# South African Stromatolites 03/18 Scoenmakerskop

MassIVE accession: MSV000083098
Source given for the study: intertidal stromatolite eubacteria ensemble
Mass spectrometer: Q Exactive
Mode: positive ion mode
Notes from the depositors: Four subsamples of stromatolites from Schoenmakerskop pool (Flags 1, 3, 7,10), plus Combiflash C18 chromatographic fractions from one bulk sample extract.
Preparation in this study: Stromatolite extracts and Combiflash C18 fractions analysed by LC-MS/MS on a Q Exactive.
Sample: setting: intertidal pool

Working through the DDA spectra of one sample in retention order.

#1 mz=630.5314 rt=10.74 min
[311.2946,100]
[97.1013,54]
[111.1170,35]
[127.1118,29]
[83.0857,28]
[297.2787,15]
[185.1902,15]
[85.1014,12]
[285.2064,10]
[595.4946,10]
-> Composition C36H72NO7+; not identified further.
Fragment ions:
m/z 83.0857 C6H11+
m/z 85.1014 C6H13+
m/z 97.1013 C7H13+
m/z 111.1170 C8H15+
m/z 127.1118 C8H15O+
m/z 185.1902 C12H25O+
m/z 285.2064 C16H29O4+
m/z 297.2787 C19H37O2+
m/z 311.2946 C20H39O2+
m/z 595.4946 C36H67O6+ (H2O + NH3 lost)

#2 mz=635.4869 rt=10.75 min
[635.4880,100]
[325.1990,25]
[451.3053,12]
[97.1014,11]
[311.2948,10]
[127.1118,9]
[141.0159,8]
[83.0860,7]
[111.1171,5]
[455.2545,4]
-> Likely formula C36H68O7 ([M+Na]+, ion C36H68NaO7+). This ion alone may not settle the call.
Fragment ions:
m/z 83.0860 C6H11+
m/z 97.1014 C7H13+
m/z 111.1171 C8H15+
m/z 127.1118 C8H15O+
m/z 141.0159 C4H6NaO4+
m/z 311.2948 C20H39O2+
m/z 325.1990 C16H30NaO5+
m/z 635.4880 C36H68NaO7+ precursor

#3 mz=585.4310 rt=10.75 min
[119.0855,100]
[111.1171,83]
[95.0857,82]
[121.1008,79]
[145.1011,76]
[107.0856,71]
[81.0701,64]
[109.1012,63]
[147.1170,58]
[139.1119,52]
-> Composition C40H57O3+; not identified further. Likely class: Prenol lipids.
Fragment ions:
m/z 81.0701 C6H9+
m/z 95.0857 C7H11+
m/z 107.0856 C8H11+
m/z 109.1012 C8H13+
m/z 111.1171 C8H15+
m/z 119.0855 C9H11+
m/z 121.1008 C9H13+
m/z 139.1119 C9H15O+
m/z 145.1011 C11H13+
m/z 147.1170 C11H15+

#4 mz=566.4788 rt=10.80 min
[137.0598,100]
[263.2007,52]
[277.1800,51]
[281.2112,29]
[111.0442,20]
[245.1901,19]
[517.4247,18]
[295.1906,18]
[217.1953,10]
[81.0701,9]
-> Best ion formula, uncertain: C34H64NO5+.
Fragment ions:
m/z 81.0701 C6H9+
m/z 111.0442 C6H7O2+
m/z 137.0598 C8H9O2+
m/z 217.1953 C16H25+
m/z 245.1901 C17H25O+
m/z 263.2007 C17H27O2+
m/z 277.1800 C17H25O3+
m/z 281.2112 C17H29O3+
m/z 295.1906 C17H27O4+
m/z 517.4247 C33H57O4+ (CH7NO lost)

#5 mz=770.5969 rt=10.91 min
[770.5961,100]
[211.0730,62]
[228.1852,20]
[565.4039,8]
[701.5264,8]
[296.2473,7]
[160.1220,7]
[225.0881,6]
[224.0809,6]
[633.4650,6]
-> Not annotated.

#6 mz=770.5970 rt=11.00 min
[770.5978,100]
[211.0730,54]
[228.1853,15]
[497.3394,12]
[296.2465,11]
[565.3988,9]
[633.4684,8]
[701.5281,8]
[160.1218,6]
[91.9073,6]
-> Not annotated.

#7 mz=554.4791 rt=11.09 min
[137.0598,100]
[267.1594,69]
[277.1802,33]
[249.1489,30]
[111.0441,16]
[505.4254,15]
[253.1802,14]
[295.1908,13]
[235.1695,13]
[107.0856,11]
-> Level 4: C33H60O5 | [M+NH4]+.
Fragment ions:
m/z 107.0856 C8H11+
m/z 111.0441 C6H7O2+
m/z 137.0598 C8H9O2+
m/z 235.1695 C15H23O2+
m/z 249.1489 C15H21O3+
m/z 253.1802 C15H25O3+
m/z 267.1594 C15H23O4+
m/z 277.1802 C17H25O3+
m/z 295.1908 C17H27O4+
m/z 505.4254 C32H57O4+ (CH7NO lost)

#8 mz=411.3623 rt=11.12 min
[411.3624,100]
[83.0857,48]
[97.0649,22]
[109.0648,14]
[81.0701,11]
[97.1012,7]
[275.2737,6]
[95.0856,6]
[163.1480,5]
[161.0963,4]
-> Composition C29H47O+; not identified further.
Fragment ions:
m/z 81.0701 C6H9+
m/z 83.0857 C6H11+
m/z 95.0856 C7H11+
m/z 97.0649 C6H9O+
m/z 97.1012 C7H13+
m/z 109.0648 C7H9O+
m/z 161.0963 C11H13O+
m/z 163.1480 C12H19+
m/z 275.2737 C20H35+
m/z 411.3624 C29H47O+ precursor

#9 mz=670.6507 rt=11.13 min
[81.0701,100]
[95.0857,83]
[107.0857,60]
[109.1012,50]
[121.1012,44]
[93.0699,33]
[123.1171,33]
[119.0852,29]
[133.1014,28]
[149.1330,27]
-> Best ion formula, uncertain: C45H84NO2+.
Fragment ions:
m/z 81.0701 C6H9+
m/z 93.0699 C7H9+
m/z 95.0857 C7H11+
m/z 107.0857 C8H11+
m/z 109.1012 C8H13+
m/z 119.0852 C9H11+
m/z 121.1012 C9H13+
m/z 123.1171 C9H15+
m/z 133.1014 C10H13+
m/z 149.1330 C11H17+

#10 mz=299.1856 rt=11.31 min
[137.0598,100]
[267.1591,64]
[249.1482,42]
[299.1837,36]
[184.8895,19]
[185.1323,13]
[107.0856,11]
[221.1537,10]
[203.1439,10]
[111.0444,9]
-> Likely formula C16H26O5 ([M+H]+, ion C16H27O5+).
Possible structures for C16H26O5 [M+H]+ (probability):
9-(2-methoxy-3,4-dimethyl-5-oxofuran-2-yl)nonanoic acid, COC1(CCCCCCCCC(=O)O)OC(=O)C(C)=C1C (in silico), p=13%
not listed, p=87%
Fragment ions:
m/z 107.0856 C8H11+
m/z 111.0444 C6H7O2+
m/z 137.0598 C8H9O2+
m/z 185.1323 C14H17+
m/z 203.1439 C14H19O+ (C2H8O4 lost)
m/z 221.1537 C14H21O2+ (C2H6O3 lost)
m/z 249.1482 C15H21O3+ (CH6O2 lost)
m/z 267.1591 C15H23O4+ (CH4O lost)
m/z 299.1837 C16H27O5+ precursor

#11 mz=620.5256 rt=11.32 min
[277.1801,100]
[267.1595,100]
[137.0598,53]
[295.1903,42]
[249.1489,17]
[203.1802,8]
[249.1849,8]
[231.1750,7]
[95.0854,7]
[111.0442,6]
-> Best ion formula, uncertain: C38H70NO5+.
Fragment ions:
m/z 95.0854 C7H11+
m/z 111.0442 C6H7O2+
m/z 137.0598 C8H9O2+
m/z 203.1802 C15H23+
m/z 231.1750 C16H23O+
m/z 249.1489 C15H21O3+
m/z 249.1849 C16H25O2+
m/z 267.1595 C15H23O4+
m/z 277.1801 C17H25O3+
m/z 295.1903 C17H27O4+

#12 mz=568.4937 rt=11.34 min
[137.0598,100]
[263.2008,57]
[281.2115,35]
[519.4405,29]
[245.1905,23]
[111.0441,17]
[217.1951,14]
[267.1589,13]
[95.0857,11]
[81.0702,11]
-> Best ion formula, uncertain: C34H66NO5+.
Fragment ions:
m/z 81.0702 C6H9+
m/z 95.0857 C7H11+
m/z 111.0441 C6H7O2+
m/z 137.0598 C8H9O2+
m/z 217.1951 C16H25+
m/z 245.1905 C17H25O+
m/z 263.2008 C17H27O2+
m/z 267.1589 C15H23O4+
m/z 281.2115 C17H29O3+
m/z 519.4405 C33H59O4+ (CH7NO lost)

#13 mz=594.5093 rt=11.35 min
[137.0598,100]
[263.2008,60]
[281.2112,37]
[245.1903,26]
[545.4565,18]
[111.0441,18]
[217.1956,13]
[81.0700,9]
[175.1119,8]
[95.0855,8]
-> Best ion formula, uncertain: C36H68NO5+.
Fragment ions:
m/z 81.0700 C6H9+
m/z 95.0855 C7H11+
m/z 111.0441 C6H7O2+
m/z 137.0598 C8H9O2+
m/z 175.1119 C12H15O+
m/z 217.1956 C16H25+
m/z 245.1903 C17H25O+
m/z 263.2008 C17H27O2+
m/z 281.2112 C17H29O3+
m/z 545.4565 C35H61O4+ (CH7NO lost)

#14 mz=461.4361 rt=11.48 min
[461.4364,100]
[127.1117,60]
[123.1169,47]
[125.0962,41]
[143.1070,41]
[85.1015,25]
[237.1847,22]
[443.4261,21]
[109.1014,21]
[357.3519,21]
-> Best ion formula, uncertain: C31H57O2+.
Fragment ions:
m/z 85.1015 C6H13+
m/z 109.1014 C8H13+
m/z 123.1169 C9H15+
m/z 125.0962 C8H13O+
m/z 127.1117 C8H15O+
m/z 143.1070 C8H15O2+
m/z 237.1847 C15H25O2+
m/z 357.3519 C26H45+
m/z 443.4261 C31H55O+ (H2O lost)
m/z 461.4364 C31H57O2+ precursor

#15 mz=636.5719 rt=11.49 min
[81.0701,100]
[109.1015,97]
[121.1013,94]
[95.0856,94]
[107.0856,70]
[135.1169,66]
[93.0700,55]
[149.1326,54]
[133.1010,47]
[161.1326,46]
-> Likely formula C43H70O2 ([M+NH4]+, ion C43H74NO2+).
Fragment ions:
m/z 81.0701 C6H9+
m/z 93.0700 C7H9+
m/z 95.0856 C7H11+
m/z 107.0856 C8H11+
m/z 109.1015 C8H13+
m/z 121.1013 C9H13+
m/z 133.1010 C10H13+
m/z 135.1169 C10H15+
m/z 149.1326 C11H17+
m/z 161.1326 C12H17+

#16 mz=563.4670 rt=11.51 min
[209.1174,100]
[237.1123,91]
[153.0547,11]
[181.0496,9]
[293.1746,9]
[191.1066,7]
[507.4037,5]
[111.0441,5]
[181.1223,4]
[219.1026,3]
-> Composition C35H63O5+; not identified further.
Fragment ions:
m/z 111.0441 C6H7O2+
m/z 153.0547 C8H9O3+
m/z 181.0496 C9H9O4+
m/z 181.1223 C11H17O2+
m/z 191.1066 C12H15O2+
m/z 209.1174 C12H17O3+
m/z 237.1123 C13H17O4+
m/z 293.1746 C17H25O4+
m/z 507.4037 C31H55O5+ (C4H8 lost)

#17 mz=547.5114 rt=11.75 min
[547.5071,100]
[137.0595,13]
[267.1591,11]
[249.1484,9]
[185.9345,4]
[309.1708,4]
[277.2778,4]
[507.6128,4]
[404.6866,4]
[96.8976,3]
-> Not annotated.

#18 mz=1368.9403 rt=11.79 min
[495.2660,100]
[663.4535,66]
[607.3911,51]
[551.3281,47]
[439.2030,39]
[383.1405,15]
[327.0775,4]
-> No annotation.

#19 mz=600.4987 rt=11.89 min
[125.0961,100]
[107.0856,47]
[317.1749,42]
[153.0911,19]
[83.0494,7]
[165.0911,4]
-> Best ion formula, uncertain: C38H66NO4+.
Fragment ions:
m/z 83.0494 C5H7O+
m/z 107.0856 C8H11+
m/z 125.0961 C8H13O+
m/z 153.0911 C9H13O2+
m/z 317.1749 C19H25O4+

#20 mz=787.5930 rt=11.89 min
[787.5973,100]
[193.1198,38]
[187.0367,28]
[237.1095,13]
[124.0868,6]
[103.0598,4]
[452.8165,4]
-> No annotation.

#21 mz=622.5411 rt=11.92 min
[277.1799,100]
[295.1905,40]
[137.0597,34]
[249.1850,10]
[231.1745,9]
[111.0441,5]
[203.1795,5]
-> Formula only (level 4): C38H68O5, [M+NH4]+.
Fragment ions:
m/z 111.0441 C6H7O2+
m/z 137.0597 C8H9O2+
m/z 203.1795 C15H23+
m/z 231.1745 C16H23O+
m/z 249.1850 C16H25O2+
m/z 277.1799 C17H25O3+
m/z 295.1905 C17H27O4+

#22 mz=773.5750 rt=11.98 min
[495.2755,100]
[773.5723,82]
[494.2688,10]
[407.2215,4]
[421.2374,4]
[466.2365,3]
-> No annotation.

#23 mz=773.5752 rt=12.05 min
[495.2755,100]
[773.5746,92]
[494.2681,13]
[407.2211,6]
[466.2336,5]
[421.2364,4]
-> No annotation.

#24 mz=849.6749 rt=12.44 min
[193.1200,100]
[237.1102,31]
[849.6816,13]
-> Unknown.

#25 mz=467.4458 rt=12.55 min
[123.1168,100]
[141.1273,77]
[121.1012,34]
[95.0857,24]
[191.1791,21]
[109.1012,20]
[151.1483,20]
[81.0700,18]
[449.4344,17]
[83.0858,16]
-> Composition C30H59O3+; not identified further.
Fragment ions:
m/z 81.0700 C6H9+
m/z 83.0858 C6H11+
m/z 95.0857 C7H11+
m/z 109.1012 C8H13+
m/z 121.1012 C9H13+
m/z 123.1168 C9H15+
m/z 141.1273 C9H17O+
m/z 151.1483 C11H19+
m/z 191.1791 C14H23+
m/z 449.4344 C30H57O2+ (H2O lost)

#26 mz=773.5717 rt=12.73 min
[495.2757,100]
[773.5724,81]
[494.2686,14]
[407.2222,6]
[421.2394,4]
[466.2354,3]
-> Unknown.

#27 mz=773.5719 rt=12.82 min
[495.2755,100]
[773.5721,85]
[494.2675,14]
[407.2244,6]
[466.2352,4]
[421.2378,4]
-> No confident match or formula.

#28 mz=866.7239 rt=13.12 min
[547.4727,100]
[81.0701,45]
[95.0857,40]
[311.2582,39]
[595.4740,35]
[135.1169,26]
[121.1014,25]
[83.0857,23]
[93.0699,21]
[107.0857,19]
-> Lipid: TG 52:7 (C55H92O6, [M+NH4]+).
Fragment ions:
m/z 81.0701 C6H9+
m/z 83.0857 C6H11+
m/z 93.0699 C7H9+
m/z 95.0857 C7H11+
m/z 107.0857 C8H11+
m/z 121.1014 C9H13+
m/z 135.1169 C10H15+
m/z 311.2582 C19H35O3+
m/z 547.4727 C35H63O4+
m/z 595.4740 C39H63O4+

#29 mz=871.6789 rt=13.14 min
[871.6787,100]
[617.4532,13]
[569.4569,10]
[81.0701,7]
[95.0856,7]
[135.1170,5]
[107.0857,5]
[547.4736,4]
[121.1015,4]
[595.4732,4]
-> Best ion formula, uncertain: C55H92NaO6+.
Fragment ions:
m/z 81.0701 C6H9+
m/z 95.0856 C7H11+
m/z 107.0857 C8H11+
m/z 121.1015 C9H13+
m/z 135.1170 C10H15+
m/z 547.4736 C35H63O4+
m/z 569.4569 C37H61O4+
m/z 595.4732 C39H63O4+
m/z 617.4532 C39H62NaO4+
m/z 871.6787 C55H92NaO6+ precursor
